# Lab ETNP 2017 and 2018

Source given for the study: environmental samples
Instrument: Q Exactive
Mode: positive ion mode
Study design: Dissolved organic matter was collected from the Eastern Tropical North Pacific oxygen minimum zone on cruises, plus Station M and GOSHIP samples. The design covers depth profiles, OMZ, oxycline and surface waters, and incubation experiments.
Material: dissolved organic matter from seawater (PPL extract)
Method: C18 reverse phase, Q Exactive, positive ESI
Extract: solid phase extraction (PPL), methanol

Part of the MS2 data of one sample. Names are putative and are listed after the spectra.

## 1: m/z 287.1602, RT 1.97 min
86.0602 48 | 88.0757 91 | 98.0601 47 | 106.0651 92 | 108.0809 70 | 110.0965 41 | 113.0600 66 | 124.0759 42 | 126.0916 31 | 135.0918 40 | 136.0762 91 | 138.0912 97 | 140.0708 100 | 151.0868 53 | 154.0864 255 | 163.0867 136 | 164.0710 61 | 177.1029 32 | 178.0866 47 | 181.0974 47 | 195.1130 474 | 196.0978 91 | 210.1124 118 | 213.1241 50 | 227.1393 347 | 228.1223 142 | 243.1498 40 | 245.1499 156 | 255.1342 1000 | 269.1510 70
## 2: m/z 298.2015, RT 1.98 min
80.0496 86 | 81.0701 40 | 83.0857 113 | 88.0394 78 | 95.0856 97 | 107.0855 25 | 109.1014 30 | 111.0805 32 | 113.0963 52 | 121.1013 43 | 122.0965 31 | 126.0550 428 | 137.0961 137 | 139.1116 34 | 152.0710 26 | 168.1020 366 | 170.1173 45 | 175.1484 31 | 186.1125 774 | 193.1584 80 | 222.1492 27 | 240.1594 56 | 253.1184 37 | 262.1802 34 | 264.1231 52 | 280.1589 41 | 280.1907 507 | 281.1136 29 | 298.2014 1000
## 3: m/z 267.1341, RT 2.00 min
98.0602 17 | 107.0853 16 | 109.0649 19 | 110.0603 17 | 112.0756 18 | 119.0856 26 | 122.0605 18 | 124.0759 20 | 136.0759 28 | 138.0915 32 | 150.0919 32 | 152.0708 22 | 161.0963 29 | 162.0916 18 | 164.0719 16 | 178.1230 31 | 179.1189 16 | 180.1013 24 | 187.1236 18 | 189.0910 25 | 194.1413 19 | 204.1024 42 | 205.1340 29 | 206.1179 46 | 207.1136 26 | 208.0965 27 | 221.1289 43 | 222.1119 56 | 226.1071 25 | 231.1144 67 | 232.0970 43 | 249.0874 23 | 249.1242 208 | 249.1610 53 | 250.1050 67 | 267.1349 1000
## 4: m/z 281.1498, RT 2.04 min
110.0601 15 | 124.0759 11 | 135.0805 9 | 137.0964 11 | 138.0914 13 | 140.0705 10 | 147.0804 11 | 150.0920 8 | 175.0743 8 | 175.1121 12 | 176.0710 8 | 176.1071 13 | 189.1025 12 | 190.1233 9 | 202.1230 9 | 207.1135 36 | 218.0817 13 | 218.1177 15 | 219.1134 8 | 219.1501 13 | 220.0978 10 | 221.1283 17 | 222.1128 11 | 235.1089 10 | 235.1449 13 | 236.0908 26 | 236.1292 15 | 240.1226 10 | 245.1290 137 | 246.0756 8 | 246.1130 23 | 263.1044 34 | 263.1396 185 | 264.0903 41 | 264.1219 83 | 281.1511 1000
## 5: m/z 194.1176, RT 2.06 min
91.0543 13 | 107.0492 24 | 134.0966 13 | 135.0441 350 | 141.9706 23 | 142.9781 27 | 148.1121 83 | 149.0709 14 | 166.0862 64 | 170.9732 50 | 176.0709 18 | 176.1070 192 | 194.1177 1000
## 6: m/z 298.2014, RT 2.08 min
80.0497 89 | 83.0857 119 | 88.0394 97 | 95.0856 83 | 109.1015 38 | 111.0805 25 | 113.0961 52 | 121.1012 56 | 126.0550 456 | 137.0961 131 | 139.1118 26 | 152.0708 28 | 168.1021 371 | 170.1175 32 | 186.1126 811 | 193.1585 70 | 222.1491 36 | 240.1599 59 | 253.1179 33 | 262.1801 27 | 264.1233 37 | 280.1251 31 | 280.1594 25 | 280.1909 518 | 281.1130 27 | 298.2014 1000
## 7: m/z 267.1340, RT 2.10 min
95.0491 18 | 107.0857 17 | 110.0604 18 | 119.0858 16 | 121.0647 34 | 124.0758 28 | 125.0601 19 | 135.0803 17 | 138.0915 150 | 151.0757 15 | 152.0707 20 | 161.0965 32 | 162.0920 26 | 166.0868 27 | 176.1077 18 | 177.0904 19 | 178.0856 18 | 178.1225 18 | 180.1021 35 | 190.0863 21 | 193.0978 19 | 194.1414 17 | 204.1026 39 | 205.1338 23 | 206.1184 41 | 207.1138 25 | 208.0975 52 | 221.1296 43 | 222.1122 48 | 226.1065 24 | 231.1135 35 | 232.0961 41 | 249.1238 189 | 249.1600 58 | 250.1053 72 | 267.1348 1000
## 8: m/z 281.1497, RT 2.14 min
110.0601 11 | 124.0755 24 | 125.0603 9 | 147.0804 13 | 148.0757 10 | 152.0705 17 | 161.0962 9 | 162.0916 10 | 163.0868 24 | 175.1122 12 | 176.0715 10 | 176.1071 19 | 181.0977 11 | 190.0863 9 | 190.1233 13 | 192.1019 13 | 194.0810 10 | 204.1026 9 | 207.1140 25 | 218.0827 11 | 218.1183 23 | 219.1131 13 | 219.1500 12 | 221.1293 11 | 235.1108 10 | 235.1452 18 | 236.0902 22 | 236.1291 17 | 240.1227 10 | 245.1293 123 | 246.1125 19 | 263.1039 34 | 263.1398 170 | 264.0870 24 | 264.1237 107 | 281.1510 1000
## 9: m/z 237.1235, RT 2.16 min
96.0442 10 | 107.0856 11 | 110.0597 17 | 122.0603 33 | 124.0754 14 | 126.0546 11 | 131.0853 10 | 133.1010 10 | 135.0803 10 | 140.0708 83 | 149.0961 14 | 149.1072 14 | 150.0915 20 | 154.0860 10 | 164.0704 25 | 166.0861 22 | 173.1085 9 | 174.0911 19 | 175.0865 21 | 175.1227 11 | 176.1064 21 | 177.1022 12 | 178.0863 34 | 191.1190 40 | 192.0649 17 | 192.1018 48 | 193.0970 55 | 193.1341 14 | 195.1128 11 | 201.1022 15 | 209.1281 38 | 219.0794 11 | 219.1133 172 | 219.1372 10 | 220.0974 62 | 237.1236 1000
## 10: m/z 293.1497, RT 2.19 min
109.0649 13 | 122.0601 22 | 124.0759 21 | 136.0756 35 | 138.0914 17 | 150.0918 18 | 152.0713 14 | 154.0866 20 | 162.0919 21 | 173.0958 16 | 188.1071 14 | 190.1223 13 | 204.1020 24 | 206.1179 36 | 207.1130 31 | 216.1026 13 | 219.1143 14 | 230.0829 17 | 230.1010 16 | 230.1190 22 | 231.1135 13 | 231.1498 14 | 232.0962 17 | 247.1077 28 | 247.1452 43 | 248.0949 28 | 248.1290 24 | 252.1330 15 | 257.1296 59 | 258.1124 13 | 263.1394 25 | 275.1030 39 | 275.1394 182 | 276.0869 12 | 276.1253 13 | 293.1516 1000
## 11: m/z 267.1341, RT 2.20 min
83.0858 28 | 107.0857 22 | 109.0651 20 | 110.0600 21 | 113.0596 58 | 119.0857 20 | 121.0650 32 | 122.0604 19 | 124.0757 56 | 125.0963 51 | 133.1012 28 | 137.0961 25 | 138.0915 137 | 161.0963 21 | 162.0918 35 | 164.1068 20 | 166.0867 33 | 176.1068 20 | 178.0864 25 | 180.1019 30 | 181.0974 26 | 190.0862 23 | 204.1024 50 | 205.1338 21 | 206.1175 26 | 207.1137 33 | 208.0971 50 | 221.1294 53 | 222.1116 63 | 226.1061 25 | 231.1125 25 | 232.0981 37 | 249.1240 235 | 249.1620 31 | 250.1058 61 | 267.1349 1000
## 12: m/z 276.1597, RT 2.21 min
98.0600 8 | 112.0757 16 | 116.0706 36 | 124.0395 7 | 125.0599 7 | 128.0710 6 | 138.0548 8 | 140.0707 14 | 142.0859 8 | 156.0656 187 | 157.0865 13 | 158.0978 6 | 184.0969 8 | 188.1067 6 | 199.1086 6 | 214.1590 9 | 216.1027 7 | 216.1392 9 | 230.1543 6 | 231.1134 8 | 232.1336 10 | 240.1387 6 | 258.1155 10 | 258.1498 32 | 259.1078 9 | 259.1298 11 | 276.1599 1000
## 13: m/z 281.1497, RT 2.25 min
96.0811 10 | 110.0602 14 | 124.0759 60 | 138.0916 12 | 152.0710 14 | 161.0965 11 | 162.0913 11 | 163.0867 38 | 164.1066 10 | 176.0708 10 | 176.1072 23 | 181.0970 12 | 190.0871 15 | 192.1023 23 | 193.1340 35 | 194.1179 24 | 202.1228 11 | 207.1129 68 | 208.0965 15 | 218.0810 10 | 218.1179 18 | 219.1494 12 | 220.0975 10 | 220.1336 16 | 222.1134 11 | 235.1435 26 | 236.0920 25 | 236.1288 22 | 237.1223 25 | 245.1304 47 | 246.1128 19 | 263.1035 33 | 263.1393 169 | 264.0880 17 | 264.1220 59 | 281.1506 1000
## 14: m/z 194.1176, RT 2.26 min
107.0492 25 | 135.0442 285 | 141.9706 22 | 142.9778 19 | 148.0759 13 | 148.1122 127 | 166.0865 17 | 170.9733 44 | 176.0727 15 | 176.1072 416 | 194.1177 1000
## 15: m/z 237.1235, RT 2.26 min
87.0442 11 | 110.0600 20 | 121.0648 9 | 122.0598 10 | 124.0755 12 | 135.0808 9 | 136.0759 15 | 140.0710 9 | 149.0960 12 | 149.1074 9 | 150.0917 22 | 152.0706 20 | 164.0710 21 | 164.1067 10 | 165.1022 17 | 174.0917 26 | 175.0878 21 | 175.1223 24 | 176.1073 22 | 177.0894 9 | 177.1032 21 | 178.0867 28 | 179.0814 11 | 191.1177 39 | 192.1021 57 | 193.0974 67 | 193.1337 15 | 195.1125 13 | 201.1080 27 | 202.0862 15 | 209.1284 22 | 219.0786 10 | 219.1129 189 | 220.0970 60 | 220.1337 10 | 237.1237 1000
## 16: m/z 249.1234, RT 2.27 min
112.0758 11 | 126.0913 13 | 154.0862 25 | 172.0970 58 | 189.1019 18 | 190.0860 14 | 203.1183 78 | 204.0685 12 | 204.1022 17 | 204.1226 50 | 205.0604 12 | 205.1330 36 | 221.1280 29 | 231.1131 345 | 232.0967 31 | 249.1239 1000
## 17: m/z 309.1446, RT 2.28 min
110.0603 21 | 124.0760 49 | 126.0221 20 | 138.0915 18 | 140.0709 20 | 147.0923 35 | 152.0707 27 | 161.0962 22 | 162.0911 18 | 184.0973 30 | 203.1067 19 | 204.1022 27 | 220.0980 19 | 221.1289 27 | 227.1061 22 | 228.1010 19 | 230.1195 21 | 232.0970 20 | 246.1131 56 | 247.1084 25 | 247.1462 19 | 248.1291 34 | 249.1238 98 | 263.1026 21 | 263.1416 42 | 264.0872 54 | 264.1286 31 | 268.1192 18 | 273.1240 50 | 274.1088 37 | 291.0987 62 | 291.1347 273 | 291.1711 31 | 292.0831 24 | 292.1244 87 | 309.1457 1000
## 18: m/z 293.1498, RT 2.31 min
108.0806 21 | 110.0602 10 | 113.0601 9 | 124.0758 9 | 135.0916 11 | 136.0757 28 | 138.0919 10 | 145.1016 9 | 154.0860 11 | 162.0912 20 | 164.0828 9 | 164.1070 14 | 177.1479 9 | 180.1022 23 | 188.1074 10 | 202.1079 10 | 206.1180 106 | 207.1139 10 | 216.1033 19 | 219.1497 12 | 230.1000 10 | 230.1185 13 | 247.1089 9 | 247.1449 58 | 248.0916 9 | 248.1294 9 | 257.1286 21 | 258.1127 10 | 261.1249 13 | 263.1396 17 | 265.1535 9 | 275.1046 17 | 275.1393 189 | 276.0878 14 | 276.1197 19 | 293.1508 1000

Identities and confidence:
1 (287.1602): The ion is C13H23N2O5+.
Peak assignments: 86.0602 = C4H8NO+; 88.0757 = C4H10NO+ (loss of C9H13NO4); 98.0601 = C5H8NO+ (loss of C8H15NO4); 106.0651 = C7H8N+ (loss of C6H15NO5); 108.0809 = C7H10N+ (loss of C6H13NO5); 110.0965 = C7H12N+ (loss of C6H11NO5); 113.0600 = C6H9O2+ (loss of C7H14N2O3); 124.0759 = C7H10NO+ (loss of C6H13NO4); 136.0762 = C8H10NO+ (loss of C5H13NO4); 138.0912 = C8H12NO+ (loss of C5H11NO4); 140.0708 = C7H10NO2+ (loss of C6H13NO3); 151.0868 = C8H11N2O+ (loss of C5H12O4); 154.0864 = C8H12NO2+ (loss of C5H11NO3); 178.0866 = C10H12NO2+ (loss of C3H11NO3); 181.0974 = C9H13N2O2+ (loss of C4H10O3); 195.1130 = C10H15N2O2+ (loss of C3H8O3); 196.0978 = C10H14NO3+ (loss of C3H9NO2); 210.1124 = C11H16NO3+ (loss of C2H7NO2); 213.1241 = C10H17N2O3+ (loss of C3H6O2); 227.1393 = C11H19N2O3+ (loss of C2H4O2); 228.1223 = C11H18NO4+ (loss of C2H5NO); 245.1499 = C11H21N2O4+ (loss of C2H2O); 255.1342 = C12H19N2O4+ (loss of CH4O)
2 (298.2015): The ion is C16H28NO4+.
Peak assignments: 80.0496 = C5H6N+; 81.0701 = C6H9+; 83.0857 = C6H11+; 88.0394 = C3H6NO2+; 95.0856 = C7H11+; 111.0805 = C7H11O+ (loss of C9H17NO3); 113.0963 = C7H13O+ (loss of C9H15NO3); 121.1013 = C9H13+ (loss of C7H15NO4); 126.0550 = C6H8NO2+ (loss of C10H20O2); 137.0961 = C9H13O+ (loss of C7H15NO3); 139.1116 = C9H15O+ (loss of C7H13NO3); 168.1020 = C9H14NO2+ (loss of C7H14O2); 170.1173 = C9H16NO2+ (loss of C7H12O2); 175.1484 = C13H19+ (loss of C3H9NO4); 186.1125 = C9H16NO3+ (loss of C7H12O); 193.1584 = C13H21O+ (loss of C3H7NO3); 240.1594 = C13H22NO3+ (loss of C3H6O); 262.1802 = C16H24NO2+ (loss of 2 H2O); 280.1907 = C16H26NO3+ (loss of H2O); 298.2014 = precursor
3 (267.1341): The ion is C13H19N2O4+.
Peak assignments: 98.0602 = C5H8NO+ (loss of C8H11NO3); 107.0853 = C8H11+ (loss of C5H8N2O4); 109.0649 = C7H9O+ (loss of C6H10N2O3); 110.0603 = C6H8NO+ (loss of C7H11NO3); 112.0756 = C6H10NO+ (loss of C7H9NO3); 119.0856 = C9H11+ (loss of C4H8N2O4); 122.0605 = C7H8NO+ (loss of C6H11NO3); 124.0759 = C7H10NO+ (loss of C6H9NO3); 136.0759 = C8H10NO+ (loss of C5H9NO3); 138.0915 = C8H12NO+ (loss of C5H7NO3); 150.0919 = C9H12NO+ (loss of C4H7NO3); 152.0708 = C8H10NO2+ (loss of C5H9NO2); 161.0963 = C11H13O+ (loss of C2H6N2O3); 162.0916 = C10H12NO+ (loss of C3H7NO3); 178.1230 = C11H16NO+ (loss of C2H3NO3); 179.1189 = C10H15N2O+ (loss of C3H4O3); 180.1013 = C10H14NO2+ (loss of C3H5NO2); 187.1236 = C12H15N2+ (loss of CH4O4); 189.0910 = C12H13O2+ (loss of CH6N2O2); 204.1024 = C12H14NO2+ (loss of CH5NO2); 205.1340 = C12H17N2O+ (loss of CH2O3); 206.1179 = C12H16NO2+ (loss of CH3NO2); 207.1136 = C11H15N2O2+ (loss of C2H4O2); 208.0965 = C11H14NO3+ (loss of C2H5NO); 221.1289 = C12H17N2O2+ (loss of CH2O2); 222.1119 = C12H16NO3+ (loss of CH3NO); 226.1071 = C11H16NO4+ (loss of C2H3N); 232.0970 = C13H14NO3+ (loss of H2O + NH3); 249.1242 = C13H17N2O3+ (loss of H2O); 267.1349 = precursor
4 (281.1498): The ion is C14H21N2O4+.
Chance of each structure for C14H20N2O4 [M+H]+: NCCCC(NC(Cc1ccccc1)C(=O)O)C(=O)O, p=15%; 2,5-bis(propylamino)terephthalic acid, CCCNc1cc(C(=O)O)c(NCCC)cc1C(=O)O, p=9%; something else, p=76%
Peak assignments: 110.0601 = C6H8NO+ (loss of C8H13NO3); 124.0759 = C7H10NO+ (loss of C7H11NO3); 135.0805 = C9H11O+ (loss of C5H10N2O3); 137.0964 = C9H13O+ (loss of C5H8N2O3); 138.0914 = C8H12NO+ (loss of C6H9NO3); 140.0705 = C7H10NO2+ (loss of C7H11NO2); 147.0804 = C10H11O+ (loss of C4H10N2O3); 150.0920 = C9H12NO+ (loss of C5H9NO3); 175.1121 = C12H15O+ (loss of C2H6N2O3); 176.0710 = C10H10NO2+ (loss of C4H11NO2); 176.1071 = C11H14NO+ (loss of C3H7NO3); 189.1025 = C11H13N2O+ (loss of C3H8O3); 190.1233 = C12H16NO+ (loss of C2H5NO3); 202.1230 = C13H16NO+ (loss of CH5NO3); 207.1135 = C11H15N2O2+ (loss of C3H6O2); 218.0817 = C12H12NO3+ (loss of C2H9NO); 218.1177 = C13H16NO2+ (loss of CH5NO2); 219.1134 = C12H15N2O2+ (loss of C2H6O2); 219.1501 = C13H19N2O+ (loss of CH2O3); 220.0978 = C12H14NO3+ (loss of C2H7NO); 221.1283 = C12H17N2O2+ (loss of C2H4O2); 222.1128 = C12H16NO3+ (loss of C2H5NO); 235.1449 = C13H19N2O2+ (loss of CH2O2); 236.1292 = C13H18NO3+ (loss of CH3NO); 240.1226 = C12H18NO4+ (loss of C2H3N); 245.1290 = C14H17N2O2+ (loss of 2 H2O); 246.1130 = C14H16NO3+ (loss of H2O + NH3); 263.1396 = C14H19N2O3+ (loss of H2O); 281.1511 = precursor
5 (194.1176): C11H16NO2+; most likely C11H15NO2 as [M+H]+. No structure assigned.
Chance of each structure for C11H15NO2 [M+H]+: 2-phenyl-2-(propylamino)acetic acid, CCCNC(C(=O)O)c1ccccc1, p=14%; 2-phenyl-2-(trimethylazaniumyl)acetate, C[N+](C)(C)C(C(=O)[O-])c1ccccc1, p=7%; something else, p=79%
Peak assignments: 107.0492 = C7H7O+ (loss of C4H9NO); 135.0441 = C8H7O2+ (loss of C3H9N); 148.1121 = C10H14N+ (loss of CH2O2); 166.0862 = C9H12NO2+ (loss of C2H4); 176.1070 = C11H14NO+ (loss of H2O); 194.1177 = precursor
6 (298.2014): The ion is C16H28NO4+.
Peak assignments: 80.0497 = C5H6N+; 83.0857 = C6H11+; 88.0394 = C3H6NO2+; 95.0856 = C7H11+; 109.1015 = C8H13+ (loss of C8H15NO4); 113.0961 = C7H13O+ (loss of C9H15NO3); 121.1012 = C9H13+ (loss of C7H15NO4); 126.0550 = C6H8NO2+ (loss of C10H20O2); 137.0961 = C9H13O+ (loss of C7H15NO3); 168.1021 = C9H14NO2+ (loss of C7H14O2); 186.1126 = C9H16NO3+ (loss of C7H12O); 193.1585 = C13H21O+ (loss of C3H7NO3); 222.1491 = C13H20NO2+ (loss of C3H8O2); 240.1599 = C13H22NO3+ (loss of C3H6O); 280.1909 = C16H26NO3+ (loss of H2O); 298.2014 = precursor
7 (267.1340): The ion is C13H19N2O4+.
Peak assignments: 95.0491 = C6H7O+ (loss of C7H12N2O3); 107.0857 = C8H11+ (loss of C5H8N2O4); 110.0604 = C6H8NO+ (loss of C7H11NO3); 119.0858 = C9H11+ (loss of C4H8N2O4); 121.0647 = C8H9O+ (loss of C5H10N2O3); 124.0758 = C7H10NO+ (loss of C6H9NO3); 125.0601 = C7H9O2+ (loss of C6H10N2O2); 135.0803 = C9H11O+ (loss of C4H8N2O3); 138.0915 = C8H12NO+ (loss of C5H7NO3); 151.0757 = C9H11O2+ (loss of C4H8N2O2); 152.0707 = C8H10NO2+ (loss of C5H9NO2); 161.0965 = C11H13O+ (loss of C2H6N2O3); 162.0920 = C10H12NO+ (loss of C3H7NO3); 166.0868 = C9H12NO2+ (loss of C4H7NO2); 176.1077 = C11H14NO+ (loss of C2H5NO3); 177.0904 = C11H13O2+ (loss of C2H6N2O2); 178.0856 = C10H12NO2+ (loss of C3H7NO2); 178.1225 = C11H16NO+ (loss of C2H3NO3); 180.1021 = C10H14NO2+ (loss of C3H5NO2); 190.0863 = C11H12NO2+ (loss of C2H7NO2); 193.0978 = C10H13N2O2+ (loss of C3H6O2); 204.1026 = C12H14NO2+ (loss of CH5NO2); 205.1338 = C12H17N2O+ (loss of CH2O3); 206.1184 = C12H16NO2+ (loss of CH3NO2); 207.1138 = C11H15N2O2+ (loss of C2H4O2); 208.0975 = C11H14NO3+ (loss of C2H5NO); 221.1296 = C12H17N2O2+ (loss of CH2O2); 222.1122 = C12H16NO3+ (loss of CH3NO); 231.1135 = C13H15N2O2+ (loss of 2 H2O); 232.0961 = C13H14NO3+ (loss of H2O + NH3); 249.1238 = C13H17N2O3+ (loss of H2O); 267.1348 = precursor
8 (281.1497): Ion formula probably C14H21N2O4+.
Peak assignments: 110.0601 = C6H8NO+ (loss of C8H13NO3); 124.0755 = C7H10NO+ (loss of C7H11NO3); 125.0603 = C7H9O2+ (loss of C7H12N2O2); 147.0804 = C10H11O+ (loss of C4H10N2O3); 148.0757 = C9H10NO+ (loss of C5H11NO3); 152.0705 = C8H10NO2+ (loss of C6H11NO2); 161.0962 = C11H13O+ (loss of C3H8N2O3); 162.0916 = C10H12NO+ (loss of C4H9NO3); 163.0868 = C9H11N2O+ (loss of C5H10O3); 175.1122 = C12H15O+ (loss of C2H6N2O3); 176.0715 = C10H10NO2+ (loss of C4H11NO2); 176.1071 = C11H14NO+ (loss of C3H7NO3); 181.0977 = C9H13N2O2+ (loss of C5H8O2); 190.0863 = C11H12NO2+ (loss of C3H9NO2); 190.1233 = C12H16NO+ (loss of C2H5NO3); 192.1019 = C11H14NO2+ (loss of C3H7NO2); 194.0810 = C10H12NO3+ (loss of C4H9NO); 204.1026 = C12H14NO2+ (loss of C2H7NO2); 218.1183 = C13H16NO2+ (loss of CH5NO2); 219.1131 = C12H15N2O2+ (loss of C2H6O2); 219.1500 = C13H19N2O+ (loss of CH2O3); 221.1293 = C12H17N2O2+ (loss of C2H4O2); 235.1452 = C13H19N2O2+ (loss of CH2O2); 236.1291 = C13H18NO3+ (loss of CH3NO); 240.1227 = C12H18NO4+ (loss of C2H3N); 245.1293 = C14H17N2O2+ (loss of 2 H2O); 246.1125 = C14H16NO3+ (loss of H2O + NH3); 263.1398 = C14H19N2O3+ (loss of H2O); 264.1237 = C14H18NO4+ (loss of NH3); 281.1510 = precursor
9 (237.1235): The ion is C12H17N2O3+.
Peak assignments: 96.0442 = C5H6NO+ (loss of C7H11NO2); 107.0856 = C8H11+ (loss of C4H6N2O3); 110.0597 = C6H8NO+ (loss of C6H9NO2); 122.0603 = C7H8NO+ (loss of C5H9NO2); 124.0754 = C7H10NO+ (loss of C5H7NO2); 126.0546 = C6H8NO2+ (loss of C6H9NO); 131.0853 = C10H11+ (loss of C2H6N2O3); 133.1010 = C10H13+ (loss of C2H4N2O3); 135.0803 = C9H11O+ (loss of C3H6N2O2); 140.0708 = C7H10NO2+ (loss of C5H7NO); 149.0961 = C10H13O+ (loss of C2H4N2O2); 149.1072 = C9H13N2+ (loss of C3H4O3); 150.0915 = C9H12NO+ (loss of C3H5NO2); 154.0860 = C8H12NO2+ (loss of C4H5NO); 164.0704 = C9H10NO2+ (loss of C3H7NO); 166.0861 = C9H12NO2+ (loss of C3H5NO); 174.0911 = C11H12NO+ (loss of CH5NO2); 175.0865 = C10H11N2O+ (loss of C2H6O2); 175.1227 = C11H15N2+ (loss of CH2O3); 176.1064 = C11H14NO+ (loss of CH3NO2); 177.1022 = C10H13N2O+ (loss of C2H4O2); 178.0863 = C10H12NO2+ (loss of C2H5NO); 191.1190 = C11H15N2O+ (loss of CH2O2); 192.0649 = C10H10NO3+ (loss of C2H7N); 192.1018 = C11H14NO2+ (loss of CH3NO); 193.0970 = C10H13N2O2+ (loss of C2H4O); 193.1341 = C11H17N2O+ (loss of CO2); 195.1128 = C10H15N2O2+ (loss of C2H2O); 201.1022 = C12H13N2O+ (loss of 2 H2O); 209.1281 = C11H17N2O2+ (loss of CO); 219.1133 = C12H15N2O2+ (loss of H2O); 220.0974 = C12H14NO3+ (loss of NH3); 237.1236 = precursor
10 (293.1497): Not annotated.
11 (267.1341): The ion is C13H19N2O4+.
Peak assignments: 83.0858 = C6H11+ (loss of C7H8N2O4); 107.0857 = C8H11+ (loss of C5H8N2O4); 109.0651 = C7H9O+ (loss of C6H10N2O3); 110.0600 = C6H8NO+ (loss of C7H11NO3); 113.0596 = C6H9O2+ (loss of C7H10N2O2); 119.0857 = C9H11+ (loss of C4H8N2O4); 121.0650 = C8H9O+ (loss of C5H10N2O3); 122.0604 = C7H8NO+ (loss of C6H11NO3); 124.0757 = C7H10NO+ (loss of C6H9NO3); 125.0963 = C8H13O+ (loss of C5H6N2O3); 133.1012 = C10H13+ (loss of C3H6N2O4); 137.0961 = C9H13O+ (loss of C4H6N2O3); 138.0915 = C8H12NO+ (loss of C5H7NO3); 161.0963 = C11H13O+ (loss of C2H6N2O3); 162.0918 = C10H12NO+ (loss of C3H7NO3); 164.1068 = C10H14NO+ (loss of C3H5NO3); 166.0867 = C9H12NO2+ (loss of C4H7NO2); 176.1068 = C11H14NO+ (loss of C2H5NO3); 178.0864 = C10H12NO2+ (loss of C3H7NO2); 180.1019 = C10H14NO2+ (loss of C3H5NO2); 181.0974 = C9H13N2O2+ (loss of C4H6O2); 190.0862 = C11H12NO2+ (loss of C2H7NO2); 204.1024 = C12H14NO2+ (loss of CH5NO2); 205.1338 = C12H17N2O+ (loss of CH2O3); 206.1175 = C12H16NO2+ (loss of CH3NO2); 207.1137 = C11H15N2O2+ (loss of C2H4O2); 208.0971 = C11H14NO3+ (loss of C2H5NO); 221.1294 = C12H17N2O2+ (loss of CH2O2); 231.1125 = C13H15N2O2+ (loss of 2 H2O); 249.1240 = C13H17N2O3+ (loss of H2O); 267.1349 = precursor
12 (276.1597): C16H22NO3+; most likely C16H21NO3 as [M+H]+. No structure assigned.
Peak assignments: 98.0600 = C5H8NO+ (loss of C11H14O2); 112.0757 = C6H10NO+ (loss of C10H12O2); 116.0706 = C5H10NO2+ (loss of C11H12O); 138.0548 = C7H8NO2+ (loss of C9H14O); 140.0707 = C7H10NO2+ (loss of C9H12O); 142.0859 = C7H12NO2+ (loss of C9H10O); 156.0656 = C7H10NO3+ (loss of C9H12); 157.0865 = C8H13O3+ (loss of C8H9N); 184.0969 = C9H14NO3+ (loss of C7H8); 214.1590 = C15H20N+ (loss of CH2O3); 216.1392 = C14H18NO+ (loss of C2H4O2); 232.1336 = C14H18NO2+ (loss of C2H4O); 258.1498 = C16H20NO2+ (loss of H2O); 276.1599 = precursor
13 (281.1497): The ion is C14H21N2O4+.
Peak assignments: 96.0811 = C6H10N+ (loss of C8H11NO4); 110.0602 = C6H8NO+ (loss of C8H13NO3); 124.0759 = C7H10NO+ (loss of C7H11NO3); 138.0916 = C8H12NO+ (loss of C6H9NO3); 152.0710 = C8H10NO2+ (loss of C6H11NO2); 161.0965 = C11H13O+ (loss of C3H8N2O3); 162.0913 = C10H12NO+ (loss of C4H9NO3); 163.0867 = C9H11N2O+ (loss of C5H10O3); 164.1066 = C10H14NO+ (loss of C4H7NO3); 176.0708 = C10H10NO2+ (loss of C4H11NO2); 176.1072 = C11H14NO+ (loss of C3H7NO3); 181.0970 = C9H13N2O2+ (loss of C5H8O2); 190.0871 = C11H12NO2+ (loss of C3H9NO2); 192.1023 = C11H14NO2+ (loss of C3H7NO2); 193.1340 = C11H17N2O+ (loss of C3H4O3); 194.1179 = C11H16NO2+ (loss of C3H5NO2); 202.1228 = C13H16NO+ (loss of CH5NO3); 207.1129 = C11H15N2O2+ (loss of C3H6O2); 208.0965 = C11H14NO3+ (loss of C3H7NO); 218.0810 = C12H12NO3+ (loss of C2H9NO); 218.1179 = C13H16NO2+ (loss of CH5NO2); 219.1494 = C13H19N2O+ (loss of CH2O3); 220.0975 = C12H14NO3+ (loss of C2H7NO); 220.1336 = C13H18NO2+ (loss of CH3NO2); 222.1134 = C12H16NO3+ (loss of C2H5NO); 235.1435 = C13H19N2O2+ (loss of CH2O2); 236.0920 = C12H14NO4+ (loss of C2H7N); 236.1288 = C13H18NO3+ (loss of CH3NO); 246.1128 = C14H16NO3+ (loss of H2O + NH3); 263.1393 = C14H19N2O3+ (loss of H2O); 281.1506 = precursor
14 (194.1176): C11H16NO2+; most likely C11H15NO2 as [M+H]+. No structure assigned.
Chance of each structure for C11H15NO2 [M+H]+: 2-phenyl-2-(propylamino)acetic acid, CCCNC(C(=O)O)c1ccccc1, p=13%; 2-phenyl-2-(trimethylazaniumyl)acetate, C[N+](C)(C)C(C(=O)[O-])c1ccccc1, p=7%; something else, p=80%
Peak assignments: 107.0492 = C7H7O+ (loss of C4H9NO); 135.0442 = C8H7O2+ (loss of C3H9N); 148.1122 = C10H14N+ (loss of CH2O2); 176.1072 = C11H14NO+ (loss of H2O); 194.1177 = precursor
15 (237.1235): The ion is C12H17N2O3+.
Peak assignments: 87.0442 = C4H7O2+ (loss of C8H10N2O); 110.0600 = C6H8NO+ (loss of C6H9NO2); 121.0648 = C8H9O+ (loss of C4H8N2O2); 122.0598 = C7H8NO+ (loss of C5H9NO2); 124.0755 = C7H10NO+ (loss of C5H7NO2); 135.0808 = C9H11O+ (loss of C3H6N2O2); 136.0759 = C8H10NO+ (loss of C4H7NO2); 140.0710 = C7H10NO2+ (loss of C5H7NO); 149.0960 = C10H13O+ (loss of C2H4N2O2); 149.1074 = C9H13N2+ (loss of C3H4O3); 150.0917 = C9H12NO+ (loss of C3H5NO2); 152.0706 = C8H10NO2+ (loss of C4H7NO); 164.0710 = C9H10NO2+ (loss of C3H7NO); 164.1067 = C10H14NO+ (loss of C2H3NO2); 165.1022 = C9H13N2O+ (loss of C3H4O2); 174.0917 = C11H12NO+ (loss of CH5NO2); 175.1223 = C11H15N2+ (loss of CH2O3); 176.1073 = C11H14NO+ (loss of CH3NO2); 177.1032 = C10H13N2O+ (loss of C2H4O2); 178.0867 = C10H12NO2+ (loss of C2H5NO); 179.0814 = C9H11N2O2+ (loss of C3H6O); 191.1177 = C11H15N2O+ (loss of CH2O2); 192.1021 = C11H14NO2+ (loss of CH3NO); 193.0974 = C10H13N2O2+ (loss of C2H4O); 193.1337 = C11H17N2O+ (loss of CO2); 195.1125 = C10H15N2O2+ (loss of C2H2O); 202.0862 = C12H12NO2+ (loss of H2O + NH3); 209.1284 = C11H17N2O2+ (loss of CO); 219.1129 = C12H15N2O2+ (loss of H2O); 220.0970 = C12H14NO3+ (loss of NH3); 237.1237 = precursor
16 (249.1234): The ion is C13H17N2O3+.
Peak assignments: 154.0862 = C8H12NO2+ (loss of C5H5NO); 172.0970 = C8H14NO3+ (loss of C5H3N); 189.1019 = C11H13N2O+ (loss of C2H4O2); 190.0860 = C11H12NO2+ (loss of C2H5NO); 203.1183 = C12H15N2O+ (loss of CH2O2); 204.1022 = C12H14NO2+ (loss of CH3NO); 205.1330 = C12H17N2O+ (loss of CO2); 221.1280 = C12H17N2O2+ (loss of CO); 231.1131 = C13H15N2O2+ (loss of H2O); 232.0967 = C13H14NO3+ (loss of NH3); 249.1239 = precursor
17 (309.1446): The ion is C15H21N2O5+.
Peak assignments: 110.0603 = C6H8NO+ (loss of C9H13NO4); 124.0760 = C7H10NO+ (loss of C8H11NO4); 138.0915 = C8H12NO+ (loss of C7H9NO4); 140.0709 = C7H10NO2+ (loss of C8H11NO3); 147.0923 = C9H11N2+ (loss of C6H10O5); 152.0707 = C8H10NO2+ (loss of C7H11NO3); 161.0962 = C11H13O+ (loss of C4H8N2O4); 162.0911 = C10H12NO+ (loss of C5H9NO4); 184.0973 = C9H14NO3+ (loss of C6H7NO2); 203.1067 = C13H15O2+ (loss of C2H6N2O3); 204.1022 = C12H14NO2+ (loss of C3H7NO3); 220.0980 = C12H14NO3+ (loss of C3H7NO2); 221.1289 = C12H17N2O2+ (loss of C3H4O3); 232.0970 = C13H14NO3+ (loss of C2H7NO2); 246.1131 = C14H16NO3+ (loss of CH5NO2); 247.1084 = C13H15N2O3+ (loss of C2H6O2); 248.1291 = C14H18NO3+ (loss of CH3NO2); 249.1238 = C13H17N2O3+ (loss of C2H4O2); 263.1026 = C13H15N2O4+ (loss of C2H6O); 264.0872 = C13H14NO5+ (loss of C2H7N); 273.1240 = C15H17N2O3+ (loss of 2 H2O); 291.1347 = C15H19N2O4+ (loss of H2O); 309.1457 = precursor
18 (293.1498): The ion is C15H21N2O4+.
Peak assignments: 108.0806 = C7H10N+ (loss of C8H11NO4); 110.0602 = C6H8NO+ (loss of C9H13NO3); 113.0601 = C6H9O2+ (loss of C9H12N2O2); 124.0758 = C7H10NO+ (loss of C8H11NO3); 135.0916 = C8H11N2+ (loss of C7H10O4); 136.0757 = C8H10NO+ (loss of C7H11NO3); 138.0919 = C8H12NO+ (loss of C7H9NO3); 145.1016 = C11H13+ (loss of C4H8N2O4); 154.0860 = C8H12NO2+ (loss of C7H9NO2); 162.0912 = C10H12NO+ (loss of C5H9NO3); 164.1070 = C10H14NO+ (loss of C5H7NO3); 180.1022 = C10H14NO2+ (loss of C5H7NO2); 188.1074 = C12H14NO+ (loss of C3H7NO3); 202.1079 = C9H16NO4+ (loss of C6H5N); 206.1180 = C12H16NO2+ (loss of C3H5NO2); 207.1139 = C11H15N2O2+ (loss of C4H6O2); 219.1497 = C13H19N2O+ (loss of C2H2O3); 230.1185 = C14H16NO2+ (loss of CH5NO2); 247.1449 = C14H19N2O2+ (loss of CH2O2); 248.0916 = C13H14NO4+ (loss of C2H7N); 257.1286 = C15H17N2O2+ (loss of 2 H2O); 258.1127 = C15H16NO3+ (loss of H2O + NH3); 263.1396 = C14H19N2O3+ (loss of CH2O); 275.1393 = C15H19N2O3+ (loss of H2O); 293.1508 = precursor
